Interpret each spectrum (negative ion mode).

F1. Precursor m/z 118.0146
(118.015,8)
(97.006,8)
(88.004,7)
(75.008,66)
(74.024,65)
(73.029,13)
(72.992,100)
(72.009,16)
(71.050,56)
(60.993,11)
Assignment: Ion formula C3H4NO4-; adduct and structure open. Retention 6.1 min. Energy setting: 40.
Fragment ions: 60.993: CHO3- (loss of C2H3NO) | 72.009: C2H2NO2- (loss of CH2O2) | 72.992: C2HO3- (loss of CH3NO) | 74.024: C2H4NO2- (loss of CO2) | 75.008: C2H3O3- (loss of HNCO) | 88.004: C2H2NO3- (loss of CH2O) | 118.015: C3H4NO4- precursor

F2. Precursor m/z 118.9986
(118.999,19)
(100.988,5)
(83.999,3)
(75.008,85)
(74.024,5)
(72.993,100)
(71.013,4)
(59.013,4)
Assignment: Ion formula C3H3O5-; adduct and structure open. Retention 6.2 min. Energy setting: 40.
Fragment ions: 72.993: C2HO3- (loss of CH2O2) | 75.008: C2H3O3- (loss of CO2) | 100.988: C3HO4- (loss of H2O) | 118.999: C3H3O5- precursor

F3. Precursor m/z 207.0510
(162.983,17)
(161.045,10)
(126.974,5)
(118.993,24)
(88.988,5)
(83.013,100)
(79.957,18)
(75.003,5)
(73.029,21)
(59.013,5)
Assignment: Ion formula C7H11O7-; adduct and structure open. Retention 6.2 min. Energy setting: 40.
Fragment ions: 59.013: C2H3O2- | 73.029: C3H5O2- | 83.013: C4H3O2- | 88.988: C2HO4- | 161.045: C6H9O5- (loss of CH2O2)

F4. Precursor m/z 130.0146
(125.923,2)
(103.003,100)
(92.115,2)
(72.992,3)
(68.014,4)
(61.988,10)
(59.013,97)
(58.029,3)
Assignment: Ion formula C4H4NO4-; adduct and structure open. Retention 6.2 min. Energy setting: 40.
Fragment ions: 59.013: C2H3O2- (loss of C2HNO2) | 103.003: C3H3O4- (loss of HCN)

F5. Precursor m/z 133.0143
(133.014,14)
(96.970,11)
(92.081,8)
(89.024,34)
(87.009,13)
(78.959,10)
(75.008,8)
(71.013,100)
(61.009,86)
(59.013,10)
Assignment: Ion formula C4H5O5-; adduct and structure open. Retention 6.2 min. Energy setting: 40.
Fragment ions: 59.013: C2H3O2- (loss of C2H2O3) | 71.013: C3H3O2- (loss of CH2O3) | 75.008: C2H3O3- (loss of C2H2O2) | 87.009: C3H3O3- (loss of CH2O2) | 89.024: C3H5O3- (loss of CO2) | 133.014: C4H5O5- precursor

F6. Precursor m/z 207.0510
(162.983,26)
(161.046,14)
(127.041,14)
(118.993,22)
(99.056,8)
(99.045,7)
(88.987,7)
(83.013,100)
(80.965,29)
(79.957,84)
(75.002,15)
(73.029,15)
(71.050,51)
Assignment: Ion formula C7H11O7-; adduct and structure open. Retention 6.3 min. Energy setting: 40.
Fragment ions: 71.050: C4H7O- | 73.029: C3H5O2- | 83.013: C4H3O2- | 88.987: C2HO4- | 99.045: C5H7O2- | 127.041: C6H7O3- (loss of CH4O4) | 161.046: C6H9O5- (loss of CH2O2)

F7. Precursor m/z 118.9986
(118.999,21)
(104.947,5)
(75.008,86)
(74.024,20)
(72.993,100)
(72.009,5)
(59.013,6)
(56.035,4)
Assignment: Ion formula C3H3O5-; adduct and structure open. Retention 6.4 min. Energy setting: 40.
Fragment ions: 72.993: C2HO3- (loss of CH2O2) | 75.008: C2H3O3- (loss of CO2) | 118.999: C3H3O5- precursor

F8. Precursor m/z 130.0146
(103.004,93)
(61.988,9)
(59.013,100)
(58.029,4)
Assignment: Ion formula C4H4NO4-; adduct and structure open. Retention 6.4 min. Energy setting: 40.
Fragment ions: 58.029: C2H4NO- (loss of C2O3) | 59.013: C2H3O2- (loss of C2HNO2) | 103.004: C3H3O4- (loss of HCN)

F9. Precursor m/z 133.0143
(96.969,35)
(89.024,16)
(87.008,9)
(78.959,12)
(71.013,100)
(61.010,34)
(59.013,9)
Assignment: Ion formula C4H5O5-; adduct and structure open. Retention 6.4 min. Energy setting: 40.
Fragment ions: 59.013: C2H3O2- (loss of C2H2O3) | 71.013: C3H3O2- (loss of CH2O3) | 87.008: C3H3O3- (loss of CH2O2) | 89.024: C3H5O3- (loss of CO2)

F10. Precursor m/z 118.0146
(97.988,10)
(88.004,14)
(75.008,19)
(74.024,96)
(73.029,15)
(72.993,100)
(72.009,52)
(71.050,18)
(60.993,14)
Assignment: Ion formula C3H4NO4-; adduct and structure open. Retention 6.5 min. Energy setting: 40.
Fragment ions: 60.993: CHO3- (loss of C2H3NO) | 72.009: C2H2NO2- (loss of CH2O2) | 72.993: C2HO3- (loss of CH3NO) | 74.024: C2H4NO2- (loss of CO2) | 75.008: C2H3O3- (loss of HNCO) | 88.004: C2H2NO3- (loss of CH2O)

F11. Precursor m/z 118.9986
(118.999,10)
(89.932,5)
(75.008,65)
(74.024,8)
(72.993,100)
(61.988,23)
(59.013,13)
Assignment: Ion formula C3H3O5-; adduct and structure open. Retention 6.5 min. Energy setting: 40.
Fragment ions: 72.993: C2HO3- (loss of CH2O2) | 75.008: C2H3O3- (loss of CO2) | 118.999: C3H3O5- precursor

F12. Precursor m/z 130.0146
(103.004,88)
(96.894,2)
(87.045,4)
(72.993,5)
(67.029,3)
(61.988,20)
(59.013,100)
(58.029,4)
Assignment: Ion formula C4H4NO4-; adduct and structure open. Retention 6.6 min. Energy setting: 40.
Fragment ions: 59.013: C2H3O2- (loss of C2HNO2) | 72.993: C2HO3- (loss of C2H3NO) | 103.004: C3H3O4- (loss of HCN)

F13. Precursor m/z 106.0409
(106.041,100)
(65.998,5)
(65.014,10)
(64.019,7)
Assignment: Likely formula C5H5N3 ([M-H]-, ion C5H4N3-). Retention 6.6 min. Energy setting: 40.
Fragment ions: 64.019: C4H2N- (loss of CH2N2) | 65.014: C3HN2- (loss of C2H3N) | 106.041: C5H4N3- precursor

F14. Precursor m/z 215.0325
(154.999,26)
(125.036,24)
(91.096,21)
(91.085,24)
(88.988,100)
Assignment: Ion formula C5H12O7P-; adduct and structure open. Retention 6.7 min. Energy setting: 40.
Fragment ions: 88.988: C2HO4-

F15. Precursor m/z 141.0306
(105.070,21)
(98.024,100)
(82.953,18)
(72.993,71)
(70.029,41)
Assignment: Ion formula C5H5N2O3-; adduct and structure open. Retention 6.7 min. Energy setting: 40.
Fragment ions: 70.029: C3H4NO- (loss of C2HNO2) | 72.993: C2HO3- (loss of C3H4N2) | 98.024: C4H4NO2- (loss of HNCO)

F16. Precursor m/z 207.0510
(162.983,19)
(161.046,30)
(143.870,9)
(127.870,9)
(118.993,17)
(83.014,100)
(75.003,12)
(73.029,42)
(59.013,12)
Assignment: Ion formula C7H11O7-; adduct and structure open. Retention 6.7 min. Energy setting: 40.
Fragment ions: 59.013: C2H3O2- | 73.029: C3H5O2- | 83.014: C4H3O2- | 161.046: C6H9O5- (loss of CH2O2)

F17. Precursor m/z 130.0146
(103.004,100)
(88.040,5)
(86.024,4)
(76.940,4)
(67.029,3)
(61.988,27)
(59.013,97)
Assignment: Ion formula C4H4NO4-; adduct and structure open. Retention 6.7 min. Energy setting: 40.
Fragment ions: 59.013: C2H3O2- (loss of C2HNO2) | 103.004: C3H3O4- (loss of HCN)

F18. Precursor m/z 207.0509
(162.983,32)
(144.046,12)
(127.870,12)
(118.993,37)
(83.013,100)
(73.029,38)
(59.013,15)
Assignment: Ion formula C7H11O7-; adduct and structure open. Retention 6.9 min. Energy setting: 40.
Fragment ions: 59.013: C2H3O2- | 73.029: C3H5O2- | 83.013: C4H3O2-

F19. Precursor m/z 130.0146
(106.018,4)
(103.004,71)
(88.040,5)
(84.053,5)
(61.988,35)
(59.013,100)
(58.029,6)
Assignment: Ion formula C4H4NO4-; adduct and structure open. Retention 6.9 min. Energy setting: 40.
Fragment ions: 58.029: C2H4NO- (loss of C2O3) | 59.013: C2H3O2- (loss of C2HNO2) | 103.004: C3H3O4- (loss of HCN)

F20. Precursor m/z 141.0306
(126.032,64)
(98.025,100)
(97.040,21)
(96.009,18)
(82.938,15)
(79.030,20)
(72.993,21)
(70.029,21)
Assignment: Ion formula C5H5N2O3-; adduct and structure open. Retention 7.1 min. Energy setting: 40.
Fragment ions: 70.029: C3H4NO- (loss of C2HNO2) | 72.993: C2HO3- (loss of C3H4N2) | 79.030: C4H3N2- (loss of CH2O3) | 96.009: C4H2NO2- (loss of CH3NO) | 97.040: C4H5N2O- (loss of CO2) | 98.025: C4H4NO2- (loss of HNCO)

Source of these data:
Organism or sample type: Canis lupus familiaris
Instrument: Thermo Q Exactive Orbitrap
Material: serum
Sample: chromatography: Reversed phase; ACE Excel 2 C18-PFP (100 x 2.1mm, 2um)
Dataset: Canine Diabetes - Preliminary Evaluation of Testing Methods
